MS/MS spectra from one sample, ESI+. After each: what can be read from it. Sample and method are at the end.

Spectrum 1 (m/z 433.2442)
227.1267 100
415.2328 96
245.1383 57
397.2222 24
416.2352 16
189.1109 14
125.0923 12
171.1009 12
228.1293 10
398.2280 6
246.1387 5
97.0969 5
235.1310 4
Best ion formula, uncertain: C21H37O9+. Elutes at 3.5 min.
Peak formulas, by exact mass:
  m/z 171.1009 C9H15O3+
  m/z 189.1109 C9H17O4+
  m/z 227.1267 C12H19O4+
  m/z 235.1310 C14H19O3+
  m/z 245.1383 C12H21O5+
  m/z 397.2222 C21H33O7+ (loss of 2 H2O)
  m/z 415.2328 C21H35O8+ (loss of H2O)

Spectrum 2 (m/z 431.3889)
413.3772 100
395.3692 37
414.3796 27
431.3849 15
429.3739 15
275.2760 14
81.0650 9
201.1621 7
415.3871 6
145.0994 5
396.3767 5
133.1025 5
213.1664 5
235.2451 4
Best ion formula, uncertain: C29H51O2+. Elutes at 5.7 min.
Peak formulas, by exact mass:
  m/z 145.0994 C11H13+
  m/z 201.1621 C15H21+
  m/z 395.3692 C29H47+ (loss of 2 H2O)
  m/z 413.3772 C29H49O+ (loss of H2O)
  m/z 431.3849 C29H51O2+ precursor

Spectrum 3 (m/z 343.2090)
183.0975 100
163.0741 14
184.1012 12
Composition C16H32NaO6+; not identified further. Elutes at 1.5 min.
Peak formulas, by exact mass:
  m/z 163.0741 C10H11O2+
  m/z 183.0975 C8H16NaO3+

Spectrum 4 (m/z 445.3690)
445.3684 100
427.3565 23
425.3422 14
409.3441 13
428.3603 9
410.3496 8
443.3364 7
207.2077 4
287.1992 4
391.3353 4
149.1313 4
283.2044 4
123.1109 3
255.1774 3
Composition C29H49O3+; not identified further. Elutes at 5.7 min.
Peak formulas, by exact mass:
  m/z 149.1313 C11H17+
  m/z 207.2077 C15H27+
  m/z 287.1992 C19H27O2+
  m/z 391.3353 C29H43+ (loss of 3 H2O)
  m/z 409.3441 C29H45O+ (loss of 2 H2O)
  m/z 427.3565 C29H47O2+ (loss of H2O)
  m/z 445.3684 C29H49O3+ precursor

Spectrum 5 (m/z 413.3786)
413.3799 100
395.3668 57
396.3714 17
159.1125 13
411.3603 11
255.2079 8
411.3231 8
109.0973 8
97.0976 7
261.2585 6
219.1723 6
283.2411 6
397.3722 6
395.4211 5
Composition C29H49O+; not identified further. Elutes at 5.7 min.
Candidates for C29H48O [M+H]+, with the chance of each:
  24-Methylenelophenol, C=C(CCC(C)C1CCC2C3=CCC4C(C)C(O)CCC4(C)C3CCC21C)C(C)C: 25%
  4alpha-Methylfecosterol, C=C(CCC(C)C1CCC2C3=C(CCC21C)C1(C)CCC(O)C(C)C1CC3)C(C)C: 6%
  CC(C)=C(C)CCCC(C)C1CCC2C3=C(CCC21C)C1(C)CCC(O)CC1CC3 (in silico): 3%
  not listed: 66%
Peak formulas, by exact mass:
  m/z 219.1723 C15H23O+
  m/z 255.2079 C19H27+
  m/z 261.2585 C19H33+
  m/z 283.2411 C21H31+
  m/z 395.3668 C29H47+ (loss of H2O)
  m/z 413.3799 C29H49O+ precursor

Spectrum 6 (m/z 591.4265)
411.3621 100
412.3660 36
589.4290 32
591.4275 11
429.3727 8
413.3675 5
C35H59O7+; most likely C35H58O7 as [M+H]+. No structure assigned. Elutes at 5.3 min.
Candidates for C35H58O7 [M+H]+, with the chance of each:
  CCC(CCC(C)C1CCC2C3C(=O)C=C4CC(OC5OC(CO)C(O)C(O)C5O)CCC4(C)C3CCC12C)C(C)C: 47%
  not listed: 53%
Peak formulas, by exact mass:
  m/z 411.3621 C29H47O+
  m/z 429.3727 C29H49O2+
  m/z 591.4275 C35H59O7+ precursor

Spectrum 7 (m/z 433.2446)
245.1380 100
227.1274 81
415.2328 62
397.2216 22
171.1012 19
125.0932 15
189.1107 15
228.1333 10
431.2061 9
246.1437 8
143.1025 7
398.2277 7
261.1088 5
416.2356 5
Best ion formula, uncertain: C21H37O9+. Elutes at 3.5 min.
Peak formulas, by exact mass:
  m/z 171.1012 C9H15O3+
  m/z 189.1107 C9H17O4+
  m/z 227.1274 C12H19O4+
  m/z 245.1380 C12H21O5+
  m/z 397.2216 C21H33O7+ (loss of 2 H2O)
  m/z 415.2328 C21H35O8+ (loss of H2O)

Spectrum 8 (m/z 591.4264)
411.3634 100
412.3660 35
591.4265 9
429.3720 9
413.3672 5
C35H59O7+; most likely C35H58O7 as [M+H]+. No structure assigned. Elutes at 5.3 min.
Candidates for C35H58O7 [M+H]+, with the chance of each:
  CCC(CCC(C)C1CCC2C3C(=O)C=C4CC(OC5OC(CO)C(O)C(O)C5O)CCC4(C)C3CCC12C)C(C)C: 47%
  not listed: 53%
Peak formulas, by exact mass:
  m/z 411.3634 C29H47O+
  m/z 429.3720 C29H49O2+
  m/z 591.4265 C35H59O7+ precursor

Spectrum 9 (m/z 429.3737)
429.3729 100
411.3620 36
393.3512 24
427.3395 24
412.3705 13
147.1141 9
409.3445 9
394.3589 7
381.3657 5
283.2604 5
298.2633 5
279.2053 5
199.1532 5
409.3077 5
Composition C29H49O2+; not identified further. Elutes at 5.5 min.
Peak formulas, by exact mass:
  m/z 283.2604 C18H35O2+
  m/z 393.3512 C29H45+ (loss of 2 H2O)
  m/z 411.3620 C29H47O+ (loss of H2O)
  m/z 429.3729 C29H49O2+ precursor

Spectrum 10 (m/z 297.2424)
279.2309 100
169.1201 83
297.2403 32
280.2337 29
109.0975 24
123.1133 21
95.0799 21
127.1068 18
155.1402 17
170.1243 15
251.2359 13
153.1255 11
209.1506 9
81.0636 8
Composition C18H33O3+; not identified further. Elutes at 4.7 min.
Peak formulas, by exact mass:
  m/z 153.1255 C10H17O+
  m/z 169.1201 C10H17O2+
  m/z 209.1506 C13H21O2+ (loss of C5H12O)
  m/z 251.2359 C17H31O+ (loss of CH2O2)
  m/z 279.2309 C18H31O2+ (loss of H2O)
  m/z 297.2403 C18H33O3+ precursor

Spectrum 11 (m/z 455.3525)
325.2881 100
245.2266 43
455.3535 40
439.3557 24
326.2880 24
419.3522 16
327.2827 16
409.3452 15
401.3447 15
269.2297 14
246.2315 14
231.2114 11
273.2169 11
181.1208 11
Composition C30H47O3+; not identified further. Elutes at 5.2 min.
Peak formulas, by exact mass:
  m/z 181.1208 C11H17O2+
  m/z 231.2114 C17H27+
  m/z 245.2266 C18H29+
  m/z 325.2881 C24H37+
  m/z 409.3452 C29H45O+ (loss of CH2O2)
  m/z 455.3535 C30H47O3+ precursor

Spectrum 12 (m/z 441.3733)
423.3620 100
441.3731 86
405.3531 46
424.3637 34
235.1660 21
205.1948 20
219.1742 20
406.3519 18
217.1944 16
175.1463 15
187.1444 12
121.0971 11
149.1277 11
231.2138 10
Composition C30H49O2+; not identified further. Elutes at 5.5 min.
Peak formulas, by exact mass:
  m/z 175.1463 C13H19+
  m/z 205.1948 C15H25+
  m/z 217.1944 C16H25+
  m/z 219.1742 C15H23O+
  m/z 235.1660 C15H23O2+
  m/z 405.3531 C30H45+ (loss of 2 H2O)
  m/z 423.3620 C30H47O+ (loss of H2O)
  m/z 441.3731 C30H49O2+ precursor

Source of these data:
Source: Homo sapiens
Mass spectrometer: maXis
Sample: material: skin; clinical group: healthy
Title: DrugMetabolism
Tags: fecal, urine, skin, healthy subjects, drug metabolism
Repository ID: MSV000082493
